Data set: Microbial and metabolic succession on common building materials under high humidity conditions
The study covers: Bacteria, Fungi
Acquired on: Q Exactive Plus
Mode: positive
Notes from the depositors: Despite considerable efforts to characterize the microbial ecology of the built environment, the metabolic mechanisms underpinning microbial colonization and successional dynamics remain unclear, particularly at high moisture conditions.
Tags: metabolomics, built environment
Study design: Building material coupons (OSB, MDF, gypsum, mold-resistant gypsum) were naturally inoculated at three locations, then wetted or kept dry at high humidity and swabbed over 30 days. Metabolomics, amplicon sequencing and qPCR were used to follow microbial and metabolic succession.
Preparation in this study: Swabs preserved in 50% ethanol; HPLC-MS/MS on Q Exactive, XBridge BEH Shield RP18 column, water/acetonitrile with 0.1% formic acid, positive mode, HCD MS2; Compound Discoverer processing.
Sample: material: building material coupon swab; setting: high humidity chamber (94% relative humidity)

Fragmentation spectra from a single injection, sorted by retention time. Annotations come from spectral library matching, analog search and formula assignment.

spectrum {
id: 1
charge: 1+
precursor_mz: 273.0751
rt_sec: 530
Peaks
74.0905;2%
194.9409;3%
195.1377;39%
196.1419;4%
245.0443;3% = C13H9O5+ (loss of C2H4)
255.1577;5%
256.2343;2%
258.0518;49% = C14H10O5+•
273.0748;100% = C15H13O5+ precursor
}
Ion C15H13O5+, likely [M+H]+ of C15H12O5; structure open.

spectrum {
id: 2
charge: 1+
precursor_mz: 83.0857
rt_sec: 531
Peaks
55.0549;100% = C4H7+ (loss of C2H4)
69.9283;41%
}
Composition C6H11+; not identified further. May be an in-source fragment.

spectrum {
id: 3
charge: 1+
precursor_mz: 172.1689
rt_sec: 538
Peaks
57.0705;1% = C4H9+ (loss of C6H13NO)
65.0835;1%
67.0546;3% = C5H7+ (loss of C5H15NO)
69.0705;1% = C5H9+ (loss of C5H13NO)
74.0604;1% = C3H8NO+ (loss of C7H14)
81.0701;1% = C6H9+ (loss of C4H13NO)
88.0760;13% = C4H10NO+ (loss of C6H12)
89.0716;1%
89.9403;1%
93.0700;1%
95.0857;2% = C7H11+ (loss of C3H11NO)
96.9492;1%
100.0764;1% = C5H10NO+ (loss of C5H12)
100.1124;1% = C6H14N+ (loss of C4H8O)
102.0915;7% = C5H12NO+ (loss of C5H10)
107.9504;2%
109.1012;6% = C8H13+ (loss of C2H9NO)
114.0912;1% = C6H12NO+ (loss of C4H10)
116.1069;1% = C6H14NO+ (loss of C4H8)
122.0191;2%
128.1426;1% = C8H18N+ (loss of C2H4O)
130.9663;10%
132.0034;5%
144.0884;1%
148.9766;3%
150.0138;3%
155.0698;1%
155.1063;1%
169.0385;1%
172.1691;100% = C10H22NO+ precursor
}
Ion C10H22NO+, likely [M+H]+ of C10H21NO; structure open.
Ranked candidates for C10H21NO [M+H]+: 0.19 Decanamide, CCCCCCCCCC(N)=O | 0.08 N,N-Dimethyloctanamide, CCCCCCCC(=O)N(C)C | 0.73 none of these

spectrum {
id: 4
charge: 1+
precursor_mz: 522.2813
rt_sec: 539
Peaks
67.0548;16% = C5H7+
69.0704;11% = C5H9+
79.0547;6% = C6H7+
81.0703;25% = C6H9+
83.0859;8% = C6H11+
88.0397;5% = C3H6NO2+
91.0545;4%
93.0700;6% = C7H9+
95.0858;22% = C7H11+
97.1014;6% = C7H13+
105.0701;3%
107.0856;6% = C8H11+
109.1013;12% = C8H13+
119.0855;4% = C9H11+
121.1011;7% = C9H13+
123.1166;6% = C9H15+
133.1010;5% = C10H13+
135.1163;4% = C10H15+
137.1319;3%
147.1164;4% = C11H15+
161.1322;4% = C12H17+
175.1480;3%
263.2359;5% = C18H31O+
337.2720;100% = C21H37O3+ (loss of C3H8NO6P)
338.2754;14%
350.2680;4%
}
Composition C24H45NO9P+; not identified further. Class: Glycerophospholipids.

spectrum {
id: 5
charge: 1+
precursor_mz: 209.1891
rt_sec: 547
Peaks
57.0705;9% = C4H9+ (loss of C10H16O)
59.0498;51% = C3H7O+ (loss of C11H18)
81.0703;8% = C6H9+ (loss of C8H16O)
84.9602;56%
85.9636;9%
87.8718;8%
89.0601;14%
93.0706;9% = C7H9+ (loss of C7H16O)
95.0855;29% = C7H11+ (loss of C7H14O)
107.0856;13% = C8H11+ (loss of C6H14O)
109.1015;12% = C8H13+ (loss of C6H12O)
111.0804;9% = C7H11O+ (loss of C7H14)
121.1012;18% = C9H13+ (loss of C5H12O)
123.0815;8%
123.1166;12% = C9H15+ (loss of C5H10O)
125.0963;14% = C8H13O+ (loss of C6H12)
126.9900;9%
135.1167;17% = C10H15+ (loss of C4H10O)
152.8731;8%
153.1267;74% = C10H17O+ (loss of C4H8)
163.1488;9% = C12H19+ (loss of C2H6O)
209.1898;100% = C14H25O+ precursor
}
Composition C14H25O+; not identified further.

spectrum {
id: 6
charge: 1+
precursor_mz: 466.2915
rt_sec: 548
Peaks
67.0548;3%
69.0705;9% = C5H9+
81.0704;8% = C6H9+
83.0860;8% = C6H11+
95.0858;12% = C7H11+
97.1017;3%
109.1018;3%
121.1011;9% = C9H13+
135.0441;10% = C8H7O2+
135.1165;7% = C10H15+
231.0647;16%
325.2721;100% = C20H37O3+ (loss of C2H8NO4P)
326.2758;14%
431.1864;9%
}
LPE 17:1, C22H44NO7P, [M+H]+; lysophosphatidylethanolamine by its class-specific fragments. Double-bond position and branching are not determined.

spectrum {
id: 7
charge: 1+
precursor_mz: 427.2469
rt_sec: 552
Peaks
64.0695;4%
79.0549;4%
85.0651;4% = C5H9O+
89.0600;8%
89.0915;4%
91.0547;4% = C7H7+
95.0858;7% = C7H11+
109.1015;6% = C8H13+
114.0913;4%
119.0857;5% = C9H11+
131.0848;4% = C10H11+
145.1012;8% = C11H13+
151.0387;63% = C8H7O3+
157.1013;5% = C12H13+
159.1168;16% = C12H15+
161.1322;8% = C12H17+
169.0502;7% = C8H9O4+
169.1014;6% = C13H13+
171.1168;5% = C13H15+
175.1484;10% = C13H19+
183.0665;5%
185.1332;20% = C14H17+
187.1474;4% = C14H19+
199.1472;6% = C15H19+
215.1798;28% = C16H23+
221.0829;4%
225.1633;34% = C17H21+
226.1704;7%
243.1737;100% = C17H23O+ (loss of C9H12O4)
244.1793;6%
313.1658;5%
395.2216;8% = C25H31O4+ (loss of CH4O)
}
Composition C26H35O5+; not identified further.

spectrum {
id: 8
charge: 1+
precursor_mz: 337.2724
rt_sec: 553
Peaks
55.0549;22% = C4H7+
57.0341;16% = C3H5O+
67.0548;72% = C5H7+
69.0704;44% = C5H9+
79.0547;25% = C6H7+
81.0703;100% = C6H9+
82.0736;4%
83.0496;4%
83.0859;23% = C6H11+
91.0545;20% = C7H7+
93.0701;27% = C7H9+
95.0858;88% = C7H11+
97.0650;6% = C6H9O+
97.1014;18% = C7H13+
105.0702;12% = C8H9+
107.0857;15% = C8H11+
109.1012;41% = C8H13+
119.0851;10% = C9H11+
121.1009;23% = C9H13+
123.1166;13% = C9H15+
133.1011;17% = C10H13+
135.1166;15% = C10H15+
137.0959;3%
137.1326;5% = C10H17+
147.1166;11% = C11H15+ (loss of C10H22O3)
149.0234;4%
149.1320;3%
161.1318;4% = C12H17+ (loss of C9H20O3)
175.1484;6% = C13H19+ (loss of C8H18O3)
202.1677;4%
308.9017;3%
337.2701;42% = C21H37O3+ precursor
}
Composition C21H37O3+; not identified further.

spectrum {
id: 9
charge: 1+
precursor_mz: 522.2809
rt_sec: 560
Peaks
55.0550;4%
57.0342;3%
67.0548;19% = C5H7+
69.0704;11% = C5H9+
79.0548;5% = C6H7+
81.0704;26% = C6H9+
83.0860;9% = C6H11+
88.0396;6% = C3H6NO2+
91.0546;4% = C7H7+
93.0702;8% = C7H9+
95.0859;23% = C7H11+
97.1014;7% = C7H13+
105.0701;4%
107.0858;5% = C8H11+
109.1013;13% = C8H13+
119.0855;5% = C9H11+
121.1012;8% = C9H13+
123.1167;6% = C9H15+
133.1009;5% = C10H13+
135.1162;4%
147.1165;4%
161.1321;4%
184.0730;9% = C5H15NO4P+
263.2362;5% = C18H31O+
337.2722;100% = C21H37O3+ (loss of C3H8NO6P)
338.2754;15%
350.2686;5% = C21H36NO3+ (loss of C3H9O6P)
}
Composition C24H45NO9P+; not identified further. Class: Glycerophospholipids.

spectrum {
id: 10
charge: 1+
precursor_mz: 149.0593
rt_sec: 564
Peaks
59.0499;6%
73.0653;14%
105.0336;60% = C7H5O+ (loss of C2H4O)
121.0282;15% = C7H5O2+ (loss of C2H4)
149.0593;100% = C9H9O2+ precursor
}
Composition C9H9O2+; not identified further.

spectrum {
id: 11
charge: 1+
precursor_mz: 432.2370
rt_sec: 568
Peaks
67.0549;4% = C5H7+
78.8845;3%
81.0702;18% = C6H9+
85.1014;4%
88.0762;5%
89.0599;4%
95.0859;30% = C7H11+
97.0625;4%
107.0858;7% = C8H11+
109.1011;7% = C8H13+
119.0855;19% = C9H11+
121.1011;4% = C9H13+
133.1018;4% = C10H13+
135.1172;7% = C10H15+
142.1825;4%
147.1167;15% = C11H15+
171.0737;4%
184.8873;4%
187.1474;30% = C14H19+
189.1638;5% = C14H21+
205.1575;6%
215.1434;15% = C15H19O+
220.1542;4%
233.1531;100% = C15H21O2+ (loss of C9H13NO4)
355.7035;5%
}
Ion C24H34NO6+, likely [M+NH4]+ of C24H30O6; structure open.

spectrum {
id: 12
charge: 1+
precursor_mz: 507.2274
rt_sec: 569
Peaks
105.0336;45% = C7H5O+ benzoyl
117.0698;24% = C9H9+
122.0599;8% = C7H8NO+ from *NC(=O)c1ccccc1
134.0959;6% = C9H12N+
224.1064;13% = C15H14NO+ from *C(Cc1ccccc1)NC(=O)c1ccccc1
238.1219;100% = C16H16NO+ from *CC(Cc1ccccc1)NC(=O)c1ccccc1
239.1254;11%
256.1317;10%
}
Putatively Asperphenamate (C32H30N2O4, [M+H]+): O=C(NC(COC(=O)C(Cc1ccccc1)NC(=O)c1ccccc1)Cc1ccccc1)c1ccccc1

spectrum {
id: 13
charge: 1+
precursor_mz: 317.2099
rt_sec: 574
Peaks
75.0264;8%
77.8782;4%
95.0856;11% = C7H11+
109.1010;6% = C8H13+
133.1014;5% = C10H13+ (loss of C10H16O3)
136.9843;4%
145.1010;5% = C11H13+ (loss of C9H16O3)
148.8116;5%
149.0596;26% = C9H9O2+ (loss of C11H20O)
150.0630;26%
151.1105;5%
161.1331;4% = C12H17+ (loss of C8H12O3)
163.1117;9% = C11H15O+ (loss of C9H14O2)
180.8618;4%
206.8217;5%
206.9160;5%
211.1476;9% = C16H19+ (loss of C4H10O3)
215.1431;24% = C15H19O+ (loss of C5H10O2)
243.1396;6%
253.1947;33% = C19H25+ (loss of CH2O2 + H2O)
258.1876;5%
259.2950;5%
267.1273;5%
271.2051;52% = C19H27O+ (loss of CH2O2)
276.1989;6%
299.2003;7% = C20H27O2+ (loss of H2O)
317.2099;100% = C20H29O3+ precursor
}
Composition C20H29O3+; not identified further.

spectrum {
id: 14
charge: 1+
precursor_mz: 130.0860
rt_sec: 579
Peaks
57.0706;3%
73.0654;21% = C4H9O+ (loss of C2H3NO)
84.0446;12% = C4H6NO+ (loss of C2H6O)
84.0812;100% = C5H10N+ (loss of CH2O2)
87.0045;36%
88.0046;30%
88.0760;20% = C4H10NO+ (loss of C2H2O)
88.1123;13%
89.0601;52% = C4H9O2+ (loss of C2H3N)
90.0215;3%
97.0098;13%
111.9688;3%
112.9670;7%
113.9638;84%
115.9642;21%
130.0859;63% = C6H12NO2+ precursor
}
Composition C6H12NO2+; not identified further. Class: Carboxylic acids and derivatives.

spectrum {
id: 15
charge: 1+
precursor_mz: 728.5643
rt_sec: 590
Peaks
56.0502;3%
96.0808;5% = C6H10N+
107.0857;3%
108.0806;3%
259.2415;12% = C19H31+
272.2567;11%
276.2678;100% = C19H34N+
277.2725;9%
294.2775;7%
}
[M+H]+ of HexCer 35:2;O3, C41H77NO9.

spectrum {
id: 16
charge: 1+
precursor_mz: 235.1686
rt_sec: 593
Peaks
57.0704;20% = C4H9+ (loss of C11H14O2)
89.0600;4%
101.0597;8% = C5H9O2+ (loss of C10H14)
107.0855;40% = C8H11+ (loss of C7H12O2)
136.9297;3%
155.0699;4%
159.0647;14%
173.0800;8%
179.1063;20% = C11H15O2+ (loss of C4H8)
180.2265;3%
217.1071;6%
235.1687;100% = C15H23O2+ precursor
}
Ion C15H23O2+, likely [M+H]+ of C15H22O2; structure open. Class: Benzene and substituted derivatives.
Ranked candidates for C15H22O2 [M+H]+: 0.31 3,5-Ditert-butyl-4-hydroxybenzaldehyde, CC(C)(C)c1cc(C=O)cc(C(C)(C)C)c1O | 0.07 3,5-Di-tert-butylsalicylaldehyde, CC(C)(C)c1cc(C=O)c(O)c(C(C)(C)C)c1 | 0.62 none of these

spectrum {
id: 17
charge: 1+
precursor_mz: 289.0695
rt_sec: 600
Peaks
64.9972;2%
95.0858;5%
113.9326;3%
119.0859;3%
145.1013;3%
274.0466;38% = C14H10O6+•
275.0510;3%
289.0696;100% = C15H13O6+ precursor
}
Ion C15H13O6+, likely [M+H]+ of C15H12O6; structure open.

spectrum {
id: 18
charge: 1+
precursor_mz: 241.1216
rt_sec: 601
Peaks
50.0810;2%
59.0497;11% = C3H7O+ (loss of C13H10O)
82.0859;3%
91.0547;13% = C7H7+ (loss of C9H10O2)
103.0545;3% = C8H7+ (loss of C8H10O2)
103.0757;20% = C5H11O2+ (loss of C11H6)
105.0700;3% = C8H9+ (loss of C8H8O2)
111.0443;15% = C6H7O2+ (loss of C10H10)
117.0698;45% = C9H9+ (loss of C7H8O2)
121.1009;3% = C9H13+ (loss of C7H4O2)
129.0700;15% = C10H9+ (loss of C6H8O2)
135.0804;5% = C9H11O+ (loss of C7H6O)
137.0593;3% = C8H9O2+ (loss of C8H8)
138.9254;3%
139.1808;4%
143.0856;6% = C11H11+ (loss of C5H6O2)
181.1004;6% = C14H13+ (loss of C2H4O2)
187.9101;3%
209.0961;12% = C15H13O+ (loss of CH4O)
210.1034;4%
226.0986;5% = C15H14O2+•
241.1217;100% = C16H17O2+ precursor
}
Composition C16H17O2+; not identified further.
